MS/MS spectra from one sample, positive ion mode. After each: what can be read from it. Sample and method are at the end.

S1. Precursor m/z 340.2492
>30%: m/z 294.242 [C18H32NO2+ (loss of CH2O2)], 135.117 [C10H15+], 163.148 [C12H19+], 165.164 [C12H21+], 107.086 [C8H11+], 121.101 [C9H13+], 230.191 [C16H24N+], 340.251 [C19H34NO4+ precursor], 175.148 [C13H19+]
10-30%: m/z 137.096 [C9H13O+], 322.238 [C19H32NO3+ (loss of H2O)], 147.117 [C11H15+], 109.101 [C8H13+], 123.117 [C9H15+], 130.086 [C6H12NO2+], 229.183 [C16H23N+•], 95.086 [C7H11+], 150.128 [C10H16N+]
Ion C19H34NO4+, likely [M+H]+ of C19H33NO4; structure open. Observed at 302 s.

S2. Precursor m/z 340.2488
>30%: m/z 294.242 [C18H32NO2+ (loss of CH2O2)], 135.117 [C10H15+], 163.148 [C12H19+], 107.086 [C8H11+], 165.164 [C12H21+], 121.101 [C9H13+], 137.096 [C9H13O+]
10-30%: m/z 322.238 [C19H32NO3+ (loss of H2O)], 175.148 [C13H19+], 147.117 [C11H15+], 340.249 [C19H34NO4+ precursor], 123.117 [C9H15+], 88.039 [C3H6NO2+], 150.128 [C10H16N+], 109.101 [C8H13+], 102.091 [C5H12NO+], 130.086 [C6H12NO2+], 79.054 [C6H7+]
Ion C19H34NO4+, likely [M+H]+ of C19H33NO4; structure open. Observed at 315 s.

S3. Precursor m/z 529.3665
>30%: m/z 205.195 [C15H25+], 352.264 [C24H34NO+], 298.216 [C20H28NO+], 529.366 [C31H49N2O5+ precursor], 163.148 [C12H19+], 398.270 [C25H36NO3+], 344.222 [C21H30NO3+], 300.159 [C18H22NO3+]
10-30%: m/z 207.211 [C15H27+], 135.117 [C10H15+], 326.211 [C21H28NO2+], 254.155 [C17H20NO+], 177.164 [C13H21+], 120.081 [C8H10N+], 132.102 [C6H14NO2+], 324.269 [C23H34N+], 166.087 [C9H12NO2+], 86.097 [C5H12N+]
Composition C31H49N2O5+; not identified further. Observed at 286 s.

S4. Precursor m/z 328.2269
>30%: m/z 328.227 [C21H30NO2+ precursor], 179.167, 163.148 [C12H19+]
10-30%: m/z 150.128 [C10H16N+], 121.101 [C9H13+], 164.144 [C11H18N+], 107.086 [C8H11+], 136.112 [C9H14N+], 93.070 [C7H9+]
<10%: m/z 282.221 [C20H28N+ (loss of CH2O2)], 135.117 [C10H15+], 137.120, 120.081 [C8H10N+], 254.248, 166.087 [C9H12NO2+], 180.175 [C12H22N+], 178.159 [C12H20N+], 258.222 [C18H28N+ (loss of C3H2O2)]
Composition C21H30NO2+; not identified further. Likely class: Carboxylic acids and derivatives. Observed at 302 s.

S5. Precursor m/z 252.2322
>30%: m/z 252.232 [C16H30NO+ precursor]
10-30%: m/z 125.096 [C8H13O+], 154.123 [C9H16NO+ (loss of C7H14)]
<10%: m/z 97.101 [C7H13+], 138.128 [C9H16N+], 109.101 [C8H13+], 142.123 [C8H16NO+], 168.175 [C11H22N+ (loss of C5H8O)], 207.211 [C15H27+ (loss of CH3NO)], 152.107 [C9H14NO+], 180.138 [C11H18NO+ (loss of C5H12)], 95.086 [C7H11+], 123.117 [C9H15+], 128.143 [C8H18N+], 151.148 [C11H19+], 234.222 [C16H28N+ (loss of H2O)], 81.070 [C6H9+], 126.128 [C8H16N+]
Ion C16H30NO+, likely [M+H]+ of C16H29NO; structure open. Observed at 325 s.

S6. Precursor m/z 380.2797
>30%: m/z 238.144 [C13H20NO3+], 380.280 [C22H38NO4+ precursor], 88.039 [C3H6NO2+]
10-30%: m/z 124.076 [C7H10NO+], 144.102 [C7H14NO2+], 89.060, 195.123, 363.311
<10%: m/z 133.086, 240.196 [C14H26NO2+], 252.196 [C15H26NO2+], 85.101 [C6H13+], 292.227 [C18H30NO2+ (loss of C4H8O2)], 294.243 [C18H32NO2+ (loss of C4H6O2)]
Ion C22H38NO4+, likely [M+H]+ of C22H37NO4; structure open. Observed at 324 s.

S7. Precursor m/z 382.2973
>30%: m/z 207.211 [C15H27+], 163.148 [C12H19+], 88.039 [C3H6NO2+], 135.117 [C10H15+], 176.092 [C7H14NO4+], 130.086 [C6H12NO2+], 217.196 [C16H25+]
10-30%: m/z 205.195 [C15H25+], 123.117 [C9H15+], 109.101 [C8H13+], 102.091 [C5H12NO+], 95.086 [C7H11+], 128.071 [C6H10NO2+], 107.086 [C8H11+], 137.133 [C10H17+], 151.148 [C11H19+], 177.164 [C13H21+], 121.101 [C9H13+]
Composition C22H40NO4+; not identified further. Observed at 322 s.

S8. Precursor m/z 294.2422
>30%: m/z 294.242 [C18H32NO2+ precursor], 179.167, 163.148 [C12H19+]
10-30%: m/z 150.128 [C10H16N+], 121.101 [C9H13+], 164.144 [C11H18N+], 136.112 [C9H14N+], 107.086 [C8H11+], 248.237 [C17H30N+ (loss of CH2O2)], 93.070 [C7H9+]
<10%: m/z 137.120, 135.117 [C10H15+], 165.164 [C12H21+], 86.097 [C5H12N+], 151.136, 206.191 [C14H24N+ (loss of C4H8O2)], 192.175 [C13H22N+], 132.102 [C6H14NO2+]
Composition C18H32NO2+; not identified further. Likely class: Carboxylic acids and derivatives. Observed at 327 s.

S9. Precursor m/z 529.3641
>30%: m/z 220.134 [C13H18NO2+], 125.096 [C8H13O+], 344.223 [C21H30NO3+], 205.195 [C15H25+], 352.264 [C24H34NO+], 529.366 [C31H49N2O5+ precursor], 298.216 [C20H28NO+]
10-30%: m/z 163.148 [C12H19+], 174.128 [C12H16N+], 398.269 [C25H36NO3+], 326.211 [C21H28NO2+], 232.133 [C14H18NO2+], 296.200 [C20H26NO+], 120.081 [C8H10N+], 207.211 [C15H27+], 135.117 [C10H15+]
<10%: m/z 300.159 [C18H22NO3+], 107.086 [C8H11+]
Composition C31H49N2O5+; not identified further. Observed at 290 s.

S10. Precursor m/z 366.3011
>30%: m/z 137.096 [C9H13O+], 130.086 [C6H12NO2+]
10-30%: m/z 366.302 [C22H40NO3+ precursor], 240.196 [C14H26NO2+]
<10%: m/z 88.039 [C3H6NO2+], 219.211 [C16H27+], 135.117 [C10H15+], 237.221 [C16H29O+]
Ion C22H40NO3+, likely [M+H]+ of C22H39NO3; structure open. Observed at 317 s.

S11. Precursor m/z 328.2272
>30%: m/z 328.228 [C21H30NO2+ precursor], 91.054 [C7H7+], 163.148 [C12H19+], 179.167, 240.175 [C17H22N+ (loss of C4H8O2)], 121.101 [C9H13+]
10-30%: m/z 107.086 [C8H11+], 150.128 [C10H16N+], 258.185 [C17H24NO+ (loss of C4H6O)], 132.081 [C9H10N+], 164.143 [C11H18N+], 282.221 [C20H28N+ (loss of CH2O2)], 93.070 [C7H9+], 268.178, 300.232 [C20H30NO+ (loss of CO)], 120.081 [C8H10N+], 136.112 [C9H14N+], 135.117 [C10H15+]
Composition C21H30NO2+; not identified further. Observed at 320 s.

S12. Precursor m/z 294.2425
>30%: m/z 294.242 [C18H32NO2+ precursor], 163.148 [C12H19+], 179.167
10-30%: m/z 121.101 [C9H13+], 150.128 [C10H16N+], 107.086 [C8H11+], 164.144 [C11H18N+], 136.112 [C9H14N+], 93.070 [C7H9+], 248.237 [C17H30N+ (loss of CH2O2)]
<10%: m/z 135.117 [C10H15+], 137.120, 86.097 [C5H12N+], 132.102 [C6H14NO2+], 165.164 [C12H21+], 206.191 [C14H24N+ (loss of C4H8O2)], 192.175 [C13H22N+], 151.136
Composition C18H32NO2+; not identified further. Likely class: Carboxylic acids and derivatives. Observed at 287 s.

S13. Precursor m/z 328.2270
>30%: m/z 328.227 [C21H30NO2+ precursor], 163.148 [C12H19+], 179.167
10-30%: m/z 121.101 [C9H13+], 150.128 [C10H16N+], 107.086 [C8H11+], 164.143 [C11H18N+], 136.112 [C9H14N+], 93.070 [C7H9+]
<10%: m/z 282.221 [C20H28N+ (loss of CH2O2)], 120.081 [C8H10N+], 135.117 [C10H15+], 178.159 [C12H20N+], 137.120, 166.086 [C9H12NO2+], 79.054 [C6H7+], 91.054 [C7H7+], 105.070 [C8H9+]
Composition C21H30NO2+; not identified further. Likely class: Carboxylic acids and derivatives. Observed at 291 s.

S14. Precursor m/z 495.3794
>30%: m/z 318.279 [C21H36NO+], 205.195 [C15H25+], 364.285 [C22H38NO3+], 495.377 [C28H51N2O5+ precursor], 163.148 [C12H19+], 264.232 [C17H30NO+], 266.175 [C15H24NO3+], 292.227 [C18H30NO2+]
10-30%: m/z 207.211 [C15H27+], 132.102 [C6H14NO2+], 86.097 [C5H12N+], 310.237 [C18H32NO3+], 135.117 [C10H15+], 248.165 [C15H22NO2+], 220.170 [C14H22NO+], 177.164 [C13H21+], 290.284 [C20H36N+]
<10%: m/z 449.375 [C27H49N2O3+ (loss of CH2O2)]
Ion C28H51N2O5+, likely [M+H]+ of C28H50N2O5; structure open. Observed at 306 s.

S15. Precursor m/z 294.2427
>30%: m/z 224.165 [C13H22NO2+ (loss of C5H10)], 294.243 [C18H32NO2+ precursor], 178.159 [C12H20N+], 248.201 [C16H26NO+ (loss of C2H6O)]
10-30%: m/z 163.148 [C12H19+], 179.167, 180.138 [C11H18NO+], 252.196 [C15H26NO2+ (loss of C3H6)]
<10%: m/z 136.112 [C9H14N+], 121.101 [C9H13+], 150.128 [C10H16N+], 107.086 [C8H11+], 276.196, 192.175 [C13H22N+], 164.144 [C11H18N+], 110.097 [C7H12N+], 206.191 [C14H24N+ (loss of C4H8O2)], 135.117 [C10H15+]
Composition C18H32NO2+; not identified further. Observed at 310 s.

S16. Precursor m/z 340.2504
>30%: m/z 135.117 [C10H15+], 294.242 [C18H32NO2+ (loss of CH2O2)], 163.148 [C12H19+], 107.086 [C8H11+], 165.164 [C12H21+], 137.096 [C9H13O+], 121.101 [C9H13+], 322.238 [C19H32NO3+ (loss of H2O)], 175.148 [C13H19+]
10-30%: m/z 147.117 [C11H15+], 109.101 [C8H13+], 102.091 [C5H12NO+], 123.117 [C9H15+], 95.086 [C7H11+], 150.128 [C10H16N+], 130.086 [C6H12NO2+], 79.054 [C6H7+], 340.250 [C19H34NO4+ precursor]
Ion C19H34NO4+, likely [M+H]+ of C19H33NO4; structure open. Observed at 310 s.

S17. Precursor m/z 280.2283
>30%: m/z 280.228 [C17H30NO2+ precursor], 179.167, 163.148 [C12H19+]
10-30%: m/z 150.128 [C10H16N+], 121.101 [C9H13+], 107.086 [C8H11+], 234.222 [C16H28N+ (loss of CH2O2)], 164.144 [C11H18N+], 136.112 [C9H14N+]
<10%: m/z 93.070 [C7H9+], 89.060, 208.170 [C13H22NO+ (loss of C4H8O)], 192.175 [C13H22N+ (loss of C4H8O2)], 135.117 [C10H15+], 152.107 [C9H14NO+], 151.097, 178.159 [C12H20N+], 137.120
Composition C17H30NO2+; not identified further. Likely class: Carboxylic acids and derivatives. Observed at 283 s.

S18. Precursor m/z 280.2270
>30%: m/z 280.227 [C17H30NO2+ precursor], 163.148 [C12H19+], 179.167
10-30%: m/z 121.101 [C9H13+], 107.086 [C8H11+], 150.128 [C10H16N+], 234.222 [C16H28N+ (loss of CH2O2)], 164.144 [C11H18N+], 93.070 [C7H9+], 136.112 [C9H14N+]
<10%: m/z 135.117 [C10H15+], 192.175 [C13H22N+ (loss of C4H8O2)], 137.120, 118.086 [C5H12NO2+], 165.164 [C12H21+], 178.159 [C12H20N+], 79.054 [C6H7+], 151.136
Composition C17H30NO2+; not identified further. Likely class: Carboxylic acids and derivatives. Observed at 292 s.

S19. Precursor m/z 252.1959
>30%: m/z 252.196 [C15H26NO2+ precursor], 136.112 [C9H14N+]
10-30%: m/z 196.170 [C12H22NO+ (loss of C3H4O)], 137.120
<10%: m/z 196.133 [C11H18NO2+ (loss of C4H8)], 206.154 [C13H20NO+ (loss of C2H6O)], 224.166 [C13H22NO2+ (loss of C2H4)], 108.081 [C7H10N+], 128.107 [C7H14NO+], 224.202 [C14H26NO+ (loss of CO)], 122.097 [C8H12N+], 86.096 [C5H12N+], 121.101 [C9H13+], 206.191 [C14H24N+ (loss of CH2O2)], 109.101 [C8H13+], 104.107 [C5H14NO+], 180.175 [C12H22N+ (loss of C3H4O2)], 178.159 [C12H20N+ (loss of C3H6O2)]
Composition C15H26NO2+; not identified further. Likely class: Carboxylic acids and derivatives. Observed at 284 s.

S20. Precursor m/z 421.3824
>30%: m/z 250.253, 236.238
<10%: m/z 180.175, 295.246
Unassigned. Observed at 301 s.

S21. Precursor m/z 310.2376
>30%: m/z 310.237 [C18H32NO3+ precursor], 212.128 [C11H18NO3+ (loss of C7H14)], 293.174
10-30%: m/z 98.060 [C5H8NO+], 192.175 [C13H22N+], 264.232 [C17H30NO+ (loss of CH2O2)], 200.128 [C10H18NO3+], 138.128 [C9H16N+]
<10%: m/z 111.117 [C8H15+], 152.107 [C9H14NO+], 154.123 [C9H16NO+], 196.170 [C12H22NO+], 237.112, 109.101 [C8H13+], 184.134 [C10H18NO2+], 95.086 [C7H11+], 116.053, 208.170 [C13H22NO+]
Composition C18H32NO3+; not identified further. Observed at 318 s.

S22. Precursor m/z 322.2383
>30%: m/z 276.232 [C18H30NO+ (loss of CH2O2)], 322.238 [C19H32NO3+ precursor], 198.149 [C11H20NO2+]
10-30%: m/z 152.143 [C10H18N+], 163.148 [C12H19+], 248.237 [C17H30N+ (loss of C2H2O3)], 220.170 [C14H22NO+]
<10%: m/z 121.101 [C9H13+], 192.138 [C12H18NO+], 304.227 [C19H30NO2+ (loss of H2O)], 107.086 [C8H11+], 135.117 [C10H15+], 294.242 [C18H32NO2+ (loss of CO)]
Composition C19H32NO3+; not identified further. Observed at 319 s.

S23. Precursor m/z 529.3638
>30%: m/z 205.195 [C15H25+], 352.264 [C24H34NO+], 398.269 [C25H36NO3+], 163.148 [C12H19+], 298.216 [C20H28NO+], 529.361 [C31H49N2O5+ precursor], 300.159 [C18H22NO3+]
10-30%: m/z 207.211 [C15H27+], 326.211 [C21H28NO2+], 344.222 [C21H30NO3+], 135.117 [C10H15+], 254.154 [C17H20NO+], 120.081 [C8H10N+], 177.164 [C13H21+], 86.097 [C5H12N+], 282.149 [C18H20NO2+], 132.102 [C6H14NO2+], 324.268 [C23H34N+]
Composition C31H49N2O5+; not identified further. Observed at 307 s.

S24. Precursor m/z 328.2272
>30%: m/z 328.227 [C21H30NO2+ precursor], 163.148 [C12H19+], 179.167, 121.101 [C9H13+]
10-30%: m/z 150.128 [C10H16N+], 107.086 [C8H11+], 164.144 [C11H18N+], 93.070 [C7H9+], 136.112 [C9H14N+], 135.117 [C10H15+], 282.221 [C20H28N+ (loss of CH2O2)], 120.081 [C8H10N+], 166.086 [C9H12NO2+]
<10%: m/z 137.120, 79.054 [C6H7+], 91.054 [C7H7+], 105.070 [C8H9+], 151.136
Composition C21H30NO2+; not identified further. Likely class: Carboxylic acids and derivatives. Observed at 297 s.

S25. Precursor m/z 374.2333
>30%: m/z 328.227 [C21H30NO2+ (loss of CH2O2)], 374.233 [C22H32NO4+ precursor], 202.123 [C13H16NO+], 127.112 [C8H15O+]
10-30%: m/z 91.054 [C7H7+], 300.195 [C19H26NO2+ (loss of C3H6O2)], 356.222 [C22H30NO3+ (loss of H2O)], 135.117 [C10H15+], 163.148 [C12H19+], 107.086 [C8H11+], 310.216 [C21H28NO+ (loss of CH2O2 + H2O)], 121.101 [C9H13+]
<10%: m/z 212.201 [C13H26NO+], 165.164 [C12H21+], 85.065 [C5H9O+], 175.148 [C13H19+], 137.096 [C9H13O+], 185.120
Ion C22H32NO4+, likely [M+H]+ of C22H31NO4; structure open. Observed at 317 s.

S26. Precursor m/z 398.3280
>30%: m/z 137.096 [C9H13O+], 141.128 [C9H17O+], 207.211 [C15H27+]
10-30%: m/z 99.081 [C6H11O+], 132.102 [C6H14NO2+], 109.101 [C8H13+], 163.148 [C12H19+], 86.097 [C5H12N+], 217.195 [C16H25+], 123.117 [C9H15+]
<10%: m/z 161.133 [C12H17+], 137.132 [C10H17+], 165.164 [C12H21+], 151.148 [C11H19+], 235.206 [C16H27O+], 135.117 [C10H15+], 147.117 [C11H15+], 177.164 [C13H21+]
Composition C23H44NO4+; not identified further. Observed at 285 s.

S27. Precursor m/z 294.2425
>30%: m/z 294.242 [C18H32NO2+ precursor], 163.148 [C12H19+], 179.167
10-30%: m/z 121.101 [C9H13+], 150.128 [C10H16N+], 107.086 [C8H11+], 164.144 [C11H18N+], 136.112 [C9H14N+], 93.070 [C7H9+]
<10%: m/z 248.238 [C17H30N+ (loss of CH2O2)], 135.117 [C10H15+], 137.120, 86.097 [C5H12N+], 132.102 [C6H14NO2+], 79.054 [C6H7+], 151.136, 206.191 [C14H24N+ (loss of C4H8O2)], 252.196 [C15H26NO2+ (loss of C3H6)]
Composition C18H32NO2+; not identified further. Likely class: Carboxylic acids and derivatives. Observed at 293 s.

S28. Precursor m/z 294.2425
>30%: m/z 294.242 [C18H32NO2+ precursor], 163.148 [C12H19+], 179.167
10-30%: m/z 121.101 [C9H13+], 150.128 [C10H16N+], 107.086 [C8H11+], 136.112 [C9H14N+], 164.144 [C11H18N+], 266.211 [C16H28NO2+ (loss of C2H4)], 93.070 [C7H9+], 248.238 [C17H30N+ (loss of CH2O2)]
<10%: m/z 135.117 [C10H15+], 86.097 [C5H12N+], 137.120, 132.102 [C6H14NO2+], 178.159 [C12H20N+], 206.191 [C14H24N+ (loss of C4H8O2)], 151.136
Composition C18H32NO2+; not identified further. Likely class: Carboxylic acids and derivatives. Observed at 305 s.

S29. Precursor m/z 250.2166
>30%: m/z 166.123 [C10H16NO+ (loss of C6H12)], 250.217 [C16H28NO+ precursor]
10-30%: m/z 205.195 [C15H25+ (loss of CH3NO)]
<10%: m/z 152.107 [C9H14NO+ (loss of C7H14)], 135.117 [C10H15+], 163.148 [C12H19+ (loss of C4H9NO)], 192.175 [C13H22N+ (loss of C3H6O)], 125.096 [C8H13O+], 232.206 [C16H26N+ (loss of H2O)], 148.112 [C10H14N+], 166.159 [C11H20N+ (loss of C5H8O)], 121.101 [C9H13+], 107.086 [C8H11+], 194.154 [C12H20NO+ (loss of C4H8)], 124.112 [C8H14N+]
Ion C16H28NO+, likely [M+H]+ of C16H27NO; structure open. Observed at 324 s.

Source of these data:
Organism or sample type: Amycolatopsis
Instrument: Q-Exactive
Preparation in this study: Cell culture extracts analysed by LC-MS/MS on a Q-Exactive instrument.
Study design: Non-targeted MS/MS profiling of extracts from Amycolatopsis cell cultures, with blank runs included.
Method: Q-Exactive LC-MS/MS
Material: cell culture extract
Dataset: Amycolatopsis Extracts
